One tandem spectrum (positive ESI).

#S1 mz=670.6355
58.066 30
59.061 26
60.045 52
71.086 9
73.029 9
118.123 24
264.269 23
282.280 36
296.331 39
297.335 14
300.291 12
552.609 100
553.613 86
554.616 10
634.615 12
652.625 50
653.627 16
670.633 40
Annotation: Likely formula C41H83NO5 ([M+H]+, ion C41H84NO5+). Estimated probability 0.95. Observed at 862 s.
Peaks: 670.633 precursor | 652.625 C41H82NO4+ | 634.615 C41H80NO3+ | 552.609 C37H78NO+ | 300.291 C18H38NO2+ | 296.331 C20H42N+ | 282.280 C18H36NO+ | 264.269 C18H34N+ | 118.123 C6H16NO+ | 73.029 C3H5O2+ | 71.086 C5H11+ | 60.045 C2H6NO+ | 58.066 C3H8N+

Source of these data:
Species: Homo sapiens
Mass spectrometer: Q-Exactive
Preparation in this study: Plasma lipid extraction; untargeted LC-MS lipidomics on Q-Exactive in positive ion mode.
Clinical group: normal control
Material: plasma
Method: positive mode LC-MS, Q-Exactive
Dataset: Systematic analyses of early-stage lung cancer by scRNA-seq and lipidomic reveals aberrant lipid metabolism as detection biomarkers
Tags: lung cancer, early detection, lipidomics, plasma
